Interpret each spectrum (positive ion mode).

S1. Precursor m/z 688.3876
230.077 : 1.00 = C8H12N3O5+
426.199 : 0.56 = C18H28N5O7+
343.165 : 0.47 = C19H23N2O4+
187.145 : 0.32 = C9H19N2O2+
444.207 : 0.31
215.139 : 0.28 = C10H19N2O3+
86.096 : 0.24 = C5H12N+
202.082 : 0.17 = C7H12N3O4+
231.082 : 0.12
298.142 : 0.11 = C14H16N7O+
344.167 : 0.11
427.187 : 0.11
539.286 : 0.11
185.055 : 0.10 = C7H9N2O4+
474.234 : 0.10 = C22H36NO10+
445.213 : 0.10
340.152 : 0.09
184.072 : 0.09 = C7H10N3O3+
315.165 : 0.09 = C12H27O9+
346.231 : 0.09
173.091 : 0.09
330.167 : 0.09
245.187 : 0.08 = C12H25N2O3+
201.123 : 0.08 = C9H17N2O3+
557.291 : 0.07
476.243 : 0.07
197.126 : 0.07
187.107 : 0.07 = C8H15N2O3+
-> Ion C30H54N7O11+, likely [M+H]+ of C30H53N7O11; structure open. RT 226 s.

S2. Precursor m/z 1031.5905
462.268 : 1.00 = C26H40NO4S+
480.279 : 0.46 = C26H42NO5S+
498.289 : 0.32 = C26H44NO6S+
463.272 : 0.28
481.282 : 0.14
337.253 : 0.13
516.299 : 0.12 = C26H46NO7S+
499.292 : 0.10
464.269 : 0.07 = C22H42NO7S+
1031.590 : 0.07 = C52H91N2O14S2+ (precursor)
517.302 : 0.04
482.280 : 0.04
338.257 : 0.03
500.291 : 0.03
319.242 : 0.02
465.269 : 0.02
1013.580 : 0.01
518.300 : 0.01
-> Ion formula C52H91N2O14S2+; adduct and structure open. RT 274 s.

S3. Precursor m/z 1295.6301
205.071 : 1.00 = C8H13O6+
439.358 : 0.87 = C30H47O2+
457.368 : 0.65 = C30H49O3+
421.346 : 0.47 = C30H45O+
187.062 : 0.40
440.362 : 0.26
422.352 : 0.24
714.279 : 0.23
127.040 : 0.20 = C6H7O3+
163.060 : 0.19 = C6H11O5+
147.065 : 0.19 = C6H11O4+
241.071 : 0.19 = C11H13O6+
337.114 : 0.17 = C13H21O10+
720.307 : 0.17
458.380 : 0.16
206.076 : 0.15
247.081 : 0.14 = C10H15O7+
145.051 : 0.13
441.368 : 0.12
283.083 : 0.11 = C13H15O7+
169.049 : 0.10 = C8H9O4+
615.385 : 0.10
301.096 : 0.09
616.390 : 0.09
149.131 : 0.09
97.030 : 0.09
619.315 : 0.08
319.101 : 0.08
-> Ion C61H99O29+, likely [M+H]+ of C61H98O29; structure open. RT 253 s.

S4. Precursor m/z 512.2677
209.133 : 1.00 = C16H17+
333.222 : 0.36 = C24H29O+
351.232 : 0.25 = C24H31O2+
210.136 : 0.17
476.246 : 0.16 = C26H38NO5S+ (loss of 2 H2O)
126.022 : 0.16 = C2H8NO3S+
227.143 : 0.13 = C16H19O+
334.225 : 0.10
315.211 : 0.08
199.149 : 0.08 = C15H19+
458.236 : 0.07
352.236 : 0.06
477.249 : 0.05
293.191 : 0.05
208.064 : 0.05 = C7H14NO4S+
275.180 : 0.04
215.143 : 0.04 = C15H19O+
223.148 : 0.03 = C17H19+
211.145 : 0.03
173.096 : 0.03 = C12H13O+
369.241 : 0.03
183.117 : 0.03 = C14H15+
157.101 : 0.03 = C12H13+
241.159 : 0.03 = C17H21O+
185.132 : 0.03 = C14H17+
119.086 : 0.02 = C9H11+
316.215 : 0.02
197.133 : 0.02 = C15H17+
-> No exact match. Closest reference: Taurocholic acid, CC(CCC(=O)NCCS(=O)(=O)O)C1CCC2C3C(O)CC4CC(O)CCC4(C)C3CC(O)C12C ([M+H-H2O]+ 498.2884), shifted by +13.9793 (+O -H2). Ion formula C26H42NO7S+. The link is tentative. RT 239 s.

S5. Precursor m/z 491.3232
185.165 : 1.00 = C10H21N2O+
213.161 : 0.48
86.096 : 0.43 = C5H12N+
166.085 : 0.20 = C7H10N4O+•
279.172 : 0.20
472.321 : 0.12
120.080 : 0.10
126.023 : 0.09
186.170 : 0.08
280.170 : 0.08
233.165 : 0.06 = C14H21N2O+
85.028 : 0.05 = C4H5O2+
473.334 : 0.05
136.077 : 0.05
363.149 : 0.05
364.155 : 0.04
217.135 : 0.04 = C13H17N2O+
235.098 : 0.04
347.154 : 0.04
261.162 : 0.04
251.203 : 0.04
157.096 : 0.03
177.053 : 0.03
-> Ion C26H43N4O5+, likely [M+H]+ of C26H42N4O5; structure open. RT 243 s.

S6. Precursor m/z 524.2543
120.081 : 1.00 = C8H10N+
262.119 : 0.74 = C13H16N3O3+
217.098 : 0.50 = C12H13N2O2+
199.182 : 0.43 = C11H23N2O+
86.096 : 0.35 = C5H12N+
263.141 : 0.25
300.134 : 0.24
245.090 : 0.22
227.177 : 0.21 = C12H23N2O2+
234.122 : 0.18
218.096 : 0.15
104.053 : 0.14 = C4H10NS+
246.091 : 0.13
295.165 : 0.11 = C15H23N2O4+
175.087 : 0.11 = C10H11N2O+
170.092 : 0.10 = C7H12N3O2+
180.100 : 0.10
153.066 : 0.09 = C7H9N2O2+
182.082 : 0.08 = C9H12NO3+
228.179 : 0.08
229.155 : 0.07 = C11H21N2O3+
228.065 : 0.07
229.065 : 0.07
132.081 : 0.07 = C9H10N+
200.186 : 0.07
121.085 : 0.07
301.137 : 0.06
376.131 : 0.05
-> Ion C24H38N5O6S+, likely [M+H]+ of C24H37N5O6S; structure open. RT 220 s.
Possible structures for C24H37N5O6S [M+H]+ (probability): CCC(C)C(NC(=O)C(CCSC)NC(=O)C(CC(N)=O)NC(=O)C(N)Cc1ccccc1)C(=O)O (in silico), p=0.09 | CSCCC(NC(=O)C(CC(N)=O)NC(=O)C(N)Cc1ccccc1)C(=O)NC(CC(C)C)C(=O)O (in silico), p=0.05 | other, p=0.86

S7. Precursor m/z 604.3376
229.119 : 1.00 = C10H17N2O4+
201.124 : 0.86 = C9H17N2O3+
486.266 : 0.60
148.005 : 0.47
217.138 : 0.40 = C10H21N2OS+
360.158 : 0.32 = C15H26N3O5S+
180.101 : 0.30 = C10H14NO2+
301.155 : 0.22
245.186 : 0.19 = C12H25N2O3+
104.053 : 0.17 = C4H10NS+
245.133 : 0.17
202.127 : 0.15
487.275 : 0.14
504.275 : 0.11 = C23H42N3O7S+
230.123 : 0.10
488.270 : 0.09
181.099 : 0.07
169.097 : 0.06 = C8H13N2O2+
246.136 : 0.06
199.180 : 0.06 = C11H23N2O+
361.162 : 0.05
359.158 : 0.05
86.097 : 0.05 = C5H12N+
302.161 : 0.05
503.227 : 0.05
303.165 : 0.04
473.238 : 0.04
218.138 : 0.04
-> Ion C27H50N5O8S+, likely [M+H]+ of C27H49N5O8S; structure open. RT 246 s.

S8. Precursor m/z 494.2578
209.132 : 1.00 = C16H17+
333.222 : 0.56 = C24H29O+
227.144 : 0.33 = C16H19O+
126.023 : 0.33
351.235 : 0.32 = C21H35O2S+
476.247 : 0.31 = C26H38NO5S+ (loss of H2O)
199.148 : 0.24 = C15H19+
173.096 : 0.22 = C12H13O+
155.086 : 0.19 = C12H11+
210.135 : 0.18
197.136 : 0.17 = C12H21S+
169.102 : 0.15 = C13H13+
145.100 : 0.15
293.191 : 0.14 = C21H25O+
215.145 : 0.14
287.163 : 0.13
315.215 : 0.12 = C21H31S+
183.117 : 0.12 = C14H15+
185.134 : 0.12
352.240 : 0.12
147.118 : 0.12 = C11H15+
337.248 : 0.12
334.226 : 0.12
171.116 : 0.11
143.085 : 0.11 = C11H11+
223.150 : 0.11
208.064 : 0.11 = C7H14NO4S+
241.158 : 0.11 = C17H21O+
-> Ion formula C26H40NO6S+; adduct and structure open. RT 272 s.
Possible structures (probability): CC(CCC(=O)NCCS(=O)(=O)O)C1CCC2C3C(O)CC4=CC(=O)CCC4(C)C3CC(O)C12C as [M+H-H2O]+ (in silico), p=0.12 | CC(CCC(=O)NCCS(=O)(=O)O)C1CCC2C3C=CC4=CC(=O)CCC4(C)C3CC(O)C12C as [M+H]+ (in silico), p=0.09 | other, p=0.79

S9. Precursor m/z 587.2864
343.166 : 1.00 = C19H23N2O4+
344.169 : 0.21
587.287 : 0.13 = C33H39N4O6+ (precursor)
464.219 : 0.08 = C26H30N3O5+
465.225 : 0.07
466.231 : 0.03
345.172 : 0.02
-> Ion C33H39N4O6+, likely [M+H]+ of C33H38N4O6; structure open. RT 251 s.
Possible structures for C33H38N4O6 [M+H]+ (probability): C=CC1=C(C)C(Cc2[nH]c(C=C3N=C(CC4NC(=O)C(C)=C4C=C)C(C)=C3CCC(=O)O)c(CCC(=O)O)c2C)NC1=O (in silico), p=0.13 | other, p=0.87

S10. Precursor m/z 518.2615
274.119 : 1.00 = C14H16N3O3+
302.114 : 0.62 = C15H16N3O4+
143.045 : 0.39 = C5H7N2O3+
171.114 : 0.30 = C8H15N2O2+
187.087 : 0.29 = C11H11N2O+
143.117 : 0.21 = C7H15N2O+
132.081 : 0.20 = C9H10N+
130.066 : 0.18 = C9H8N+
303.117 : 0.18
215.139 : 0.18 = C10H19N2O3+
275.122 : 0.17
86.097 : 0.16 = C5H12N+
284.106 : 0.12 = C18H12N4+•
187.146 : 0.12
233.150 : 0.11 = C10H21N2O4+
256.111 : 0.11
217.155 : 0.11 = C10H21N2O3+
159.091 : 0.10
239.080 : 0.08
285.100 : 0.07
401.180 : 0.07
158.085 : 0.06
258.163 : 0.06
229.096 : 0.05
72.082 : 0.05 = C4H10N+
169.078 : 0.05
267.076 : 0.05
328.228 : 0.05 = C21H30NO2+
-> Ion C25H36N5O7+, likely [M+H]+ of C25H35N5O7; structure open. RT 216 s.
Possible structures for C25H35N5O7 [M+H]+ (probability): CC(C)C(NC(=O)C(NC(=O)C(Cc1c[nH]c2ccccc12)NC(=O)C(N)CC(=O)O)C(C)C)C(=O)O (in silico), p=0.16 | other, p=0.84

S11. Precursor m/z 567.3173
353.247 : 1.00 = C24H33O2+
405.265 : 0.65 = C24H37O5+
335.238 : 0.53
371.260 : 0.50
369.241 : 0.49 = C24H33O3+
389.268 : 0.35 = C24H37O4+
271.169 : 0.27 = C18H23O2+
354.252 : 0.23
253.159 : 0.19 = C18H21O+
333.223 : 0.19
351.230 : 0.19
317.226 : 0.18
406.268 : 0.17
552.231 : 0.16
370.242 : 0.12
245.155 : 0.12
336.237 : 0.12
209.132 : 0.10 = C16H17+
387.257 : 0.10
157.100 : 0.10
225.160 : 0.10
227.139 : 0.10
423.077 : 0.10
564.274 : 0.09
272.168 : 0.09
199.145 : 0.09
163.112 : 0.08 = C11H15O+
372.258 : 0.08
-> Ion formula C30H47O10+; adduct and structure open. Class: Steroids and steroid derivatives. RT 271 s.

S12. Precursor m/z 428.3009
428.300 : 1.00 = C23H42NO6+ (precursor)
109.100 : 0.28
191.179 : 0.27 = C14H23+
121.100 : 0.23
189.164 : 0.21 = C14H21+
144.101 : 0.20 = C7H14NO2+
95.086 : 0.19 = C7H11+
135.117 : 0.17 = C10H15+
85.029 : 0.15 = C4H5O2+
353.233 : 0.15 = C20H33O5+ (loss of C3H9NO)
145.051 : 0.14 = C6H9O4+
123.114 : 0.14
107.086 : 0.13 = C8H11+
163.149 : 0.12 = C12H19+
207.173 : 0.12
91.055 : 0.10
147.115 : 0.10
119.085 : 0.10 = C9H11+
133.104 : 0.10
426.286 : 0.08
105.071 : 0.07 = C8H9+
93.069 : 0.06
302.136 : 0.06
372.265 : 0.06
139.113 : 0.06
162.116 : 0.06
111.080 : 0.06
213.077 : 0.06 = C10H13O5+
-> Fragments are those of a acylcarnitine. Mass fits CAR 16:2;O2, C23H41NO6, as [M+H]+. RT 278 s.

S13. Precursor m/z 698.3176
536.265 : 1.00 = C26H43NNaO7S+
698.318 : 0.79 = C32H53NNaO12S+ (precursor)
411.251 : 0.62 = C24H36NaO4+
573.306 : 0.49
537.268 : 0.30
518.256 : 0.24 = C26H41NNaO6S+
412.254 : 0.18
574.309 : 0.16
393.240 : 0.14 = C24H34NaO3+
148.004 : 0.10
538.271 : 0.09
478.262 : 0.08
460.252 : 0.07
500.244 : 0.07 = C26H39NNaO5S+
335.240 : 0.06 = C21H35OS+
680.307 : 0.05 = C32H51NNaO11S+ (loss of H2O)
480.261 : 0.05
394.248 : 0.05
336.243 : 0.04
375.229 : 0.04
519.256 : 0.04
571.289 : 0.04
479.271 : 0.03
409.233 : 0.03
552.230 : 0.03
575.314 : 0.03
413.255 : 0.03
482.251 : 0.03
-> Ion C32H53NNaO12S+, likely [M+Na]+ of C32H53NO12S; structure open. Class: Steroids and steroid derivatives. RT 255 s.

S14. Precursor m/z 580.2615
464.283 : 1.00
465.286 : 0.34
339.268 : 0.22 = C24H35O+
126.022 : 0.18 = C2H8NO3S+
321.258 : 0.18 = C24H33+
518.204 : 0.12
215.180 : 0.10 = C16H23+
466.285 : 0.09
208.064 : 0.08 = C7H14NO4S+
229.160 : 0.07 = C16H21O+
340.271 : 0.06
554.247 : 0.06
121.101 : 0.06 = C9H13+
382.207 : 0.05 = C16H32NO9+
161.132 : 0.05 = C12H17+
302.145 : 0.05 = C10H24NO9+
354.177 : 0.05
536.222 : 0.05
147.117 : 0.05 = C11H15+
328.156 : 0.04
257.189 : 0.04
201.163 : 0.04 = C15H21+
537.238 : 0.04
203.144 : 0.04 = C14H19O+
356.188 : 0.04
191.146 : 0.04
119.087 : 0.04
211.152 : 0.03 = C13H23S+
-> [M+H]+ of C26H45NO9S2; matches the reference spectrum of CC(CCC(=O)NCCS(=O)(=O)O)C1CCC2C3CCC4CC(OS(=O)(=O)O)CCC4(C)C3CC(O)C12C. The isomer CC(CCC(=O)NCCS(=O)(=O)O)C1CCC2C3C(O)CC4CC(OS(=O)(=O)O)CCC4(C)C3CCC12C fits about as well. RT 268 s.

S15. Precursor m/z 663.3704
279.136 : 1.00 = C15H15N6+
366.166 : 0.33 = C17H24N3O6+
157.133 : 0.27 = C8H17N2O+
280.139 : 0.20
298.215 : 0.20
185.127 : 0.18
136.075 : 0.15 = C8H10NO+
622.032 : 0.14
201.123 : 0.14 = C9H17N2O3+
385.241 : 0.14 = C13H33N6O7+
86.097 : 0.13 = C5H12N+
173.092 : 0.12 = C7H13N2O3+
185.094 : 0.12
255.064 : 0.12 = C13H9N3O3+•
198.088 : 0.10 = C8H12N3O3+
157.099 : 0.08
183.147 : 0.07
299.214 : 0.07
177.058 : 0.07
455.078 : 0.07
115.086 : 0.07 = C5H11N2O+
342.207 : 0.07 = C21H28NO3+
367.235 : 0.07 = C18H31N4O4+
195.076 : 0.06
343.194 : 0.06 = C10H27N6O7+
70.065 : 0.06 = C4H8N+
203.031 : 0.06
143.080 : 0.06
-> Ion C32H51N6O9+, likely [M+H]+ of C32H50N6O9; structure open. Class: Polypeptides. RT 214 s.

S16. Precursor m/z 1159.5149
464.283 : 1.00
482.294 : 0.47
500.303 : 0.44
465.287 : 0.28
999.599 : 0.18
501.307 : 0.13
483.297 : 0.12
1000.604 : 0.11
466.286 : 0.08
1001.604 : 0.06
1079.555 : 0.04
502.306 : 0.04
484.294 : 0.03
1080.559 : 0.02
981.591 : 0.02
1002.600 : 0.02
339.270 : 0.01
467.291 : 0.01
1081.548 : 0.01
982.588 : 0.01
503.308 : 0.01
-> Level 4: . RT 266 s.

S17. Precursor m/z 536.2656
148.004 : 1.00 = C2H7NNaO3S+
411.250 : 0.30 = C24H36NaO4+
518.253 : 0.20 = C26H41NNaO6S+ (loss of H2O)
500.242 : 0.15
536.266 : 0.14 = C26H43NNaO7S+ (precursor)
501.252 : 0.07
519.256 : 0.07
126.023 : 0.07 = C2H8NO3S+
412.254 : 0.06
375.227 : 0.06
335.238 : 0.06
336.241 : 0.05
534.227 : 0.05
255.208 : 0.05
254.198 : 0.05
393.238 : 0.04
256.217 : 0.04
483.257 : 0.03
465.253 : 0.03
520.252 : 0.03
150.005 : 0.03
120.081 : 0.03
293.216 : 0.03
447.244 : 0.03
208.062 : 0.03
253.194 : 0.03
149.004 : 0.03
462.259 : 0.03
-> Ion formula C26H43NNaO7S+; adduct and structure open. Class: Steroids and steroid derivatives. May be an in-source fragment of S13. RT 258 s.

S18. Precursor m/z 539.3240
233.166 : 1.00 = C14H21N2O+
120.081 : 0.57 = C8H10N+
261.160 : 0.57 = C15H21N2O2+
86.097 : 0.37 = C5H12N+
279.171 : 0.23 = C15H23N2O3+
234.167 : 0.21
166.088 : 0.11
121.083 : 0.11
262.163 : 0.09
280.173 : 0.07
148.003 : 0.06
199.180 : 0.05 = C11H23N2O+
518.226 : 0.03
227.174 : 0.03
537.258 : 0.03
145.101 : 0.03
167.091 : 0.03
233.122 : 0.03
484.252 : 0.03
413.251 : 0.03
148.077 : 0.02
153.091 : 0.02
-> Ion C30H43N4O5+, likely [M+H]+ of C30H42N4O5; structure open. Class: Polypeptides. RT 261 s.

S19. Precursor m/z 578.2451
309.258 : 1.00 = C23H33+
480.278 : 0.98 = C26H42NO5S+ (loss of H2O4S)
355.264 : 0.94 = C24H35O2+
337.253 : 0.58 = C24H33O+
462.267 : 0.30
481.280 : 0.29
310.261 : 0.27
498.287 : 0.24 = C26H44NO6S+ (loss of SO3)
126.022 : 0.24 = C2H8NO3S+
356.267 : 0.24
319.242 : 0.22 = C24H31+
338.256 : 0.20
227.143 : 0.17 = C16H19O+
215.179 : 0.16 = C16H23+
159.117 : 0.14 = C12H15+
147.118 : 0.12 = C11H15+
145.102 : 0.11 = C11H13+
482.277 : 0.10 = C25H40NO8+ (loss of CH4OS2)
209.132 : 0.10 = C16H17+
199.149 : 0.10 = C15H19+
213.165 : 0.09 = C16H21+
463.271 : 0.09
133.101 : 0.09 = C10H13+
245.154 : 0.08 = C16H21O2+
161.132 : 0.08 = C12H17+
107.086 : 0.08 = C8H11+
201.163 : 0.08 = C15H21+
499.289 : 0.08
-> Ion C26H44NO9S2+, likely [M+H]+ of C26H43NO9S2; structure open. Class: Steroids and steroid derivatives. RT 248 s.
Possible structures for C26H43NO9S2 [M+H]+ (probability): CC(CCC(=O)NCCS(=O)(=O)O)C1CCC2C3CCC4CC(OS(=O)(=O)O)CCC4(C)C3CC(=O)C12C (in silico), p=0.15 | other, p=0.85

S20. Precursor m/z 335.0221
255.065 : 1.00 = C15H11O4+ (loss of SO3)
256.069 : 0.14
199.076 : 0.11 = C13H11O2+
227.072 : 0.07
164.070 : 0.05
137.023 : 0.05 = C7H5O3+
181.065 : 0.03
257.073 : 0.02
237.052 : 0.02
200.079 : 0.01
136.077 : 0.01
145.028 : 0.01
171.079 : 0.01
153.070 : 0.01
335.026 : 0.01 = C15H11O7S+ (precursor)
-> Ion C15H11O7S+, likely [M+H]+ of C15H10O7S; structure open. RT 213 s.
Possible structures for C15H10O7S [M+H]+ (probability): [3-(4-hydroxyphenyl)-4-oxochromen-7-yl] hydrogen sulfate, O=c1c(-c2ccc(O)cc2)coc2cc(OS(=O)(=O)O)ccc12, p=0.19 | Daidzein 4'-sulfate, O=c1c(-c2ccc(OS(=O)(=O)O)cc2)coc2cc(O)ccc12, p=0.12 | other, p=0.69

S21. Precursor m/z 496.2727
353.248 : 1.00 = C24H33O2+
335.238 : 0.81 = C24H31O+
126.022 : 0.70 = C2H8NO3S+
478.262 : 0.48 = C26H40NO5S+ (loss of H2O)
177.128 : 0.37 = C12H17O+
460.251 : 0.35 = C26H38NO4S+ (loss of 2 H2O)
354.251 : 0.28
211.149 : 0.25 = C16H19+
208.063 : 0.24 = C7H14NO4S+
336.241 : 0.22
317.225 : 0.21
159.118 : 0.20 = C12H15+
229.158 : 0.19
147.116 : 0.16 = C11H15+
479.264 : 0.16
163.112 : 0.15 = C11H15O+
461.252 : 0.15
199.149 : 0.14 = C15H19+
157.101 : 0.14 = C12H13+
215.144 : 0.14 = C15H19O+
371.258 : 0.14 = C24H35O3+
133.101 : 0.13 = C10H13+
185.132 : 0.13 = C14H17+
171.118 : 0.12 = C13H15+
189.127 : 0.12 = C13H17O+
149.097 : 0.11 = C10H13O+
123.080 : 0.11 = C8H11O+
175.111 : 0.11 = C12H15O+
-> Ion formula C26H42NO6S+; adduct and structure open. RT 262 s.

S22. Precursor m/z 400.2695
400.269 : 1.00 = C21H38NO6+ (precursor)
161.133 : 0.96 = C12H17+
85.028 : 0.43 = C4H5O2+
163.149 : 0.39 = C12H19+
144.101 : 0.37 = C7H14NO2+
121.101 : 0.36 = C9H13+
107.085 : 0.24 = C8H11+
205.159 : 0.23 = C14H21O+
197.153 : 0.20
162.136 : 0.20
93.069 : 0.19 = C7H9+
177.165 : 0.18
113.095 : 0.18
119.085 : 0.18
91.054 : 0.17 = C7H7+
105.069 : 0.16
81.070 : 0.14 = C6H9+
133.104 : 0.13
135.116 : 0.12
109.103 : 0.12
223.167 : 0.11
179.142 : 0.11 = C12H19O+
145.103 : 0.09
181.158 : 0.09 = C12H21O+
79.056 : 0.09
95.085 : 0.09 = C7H11+
185.135 : 0.09
135.082 : 0.09
-> CAR 14:2;O2, C21H37NO6, [M+H]+; acylcarnitine by its class-specific fragments. The places of the oxygens and of any double bond are not determined. RT 243 s.

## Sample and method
Organism or sample type: Acinonyx jubatus
Instrument: maXis
Sample metadata: material: feces; health: healthy; treatment: Special Beef diet
Dataset: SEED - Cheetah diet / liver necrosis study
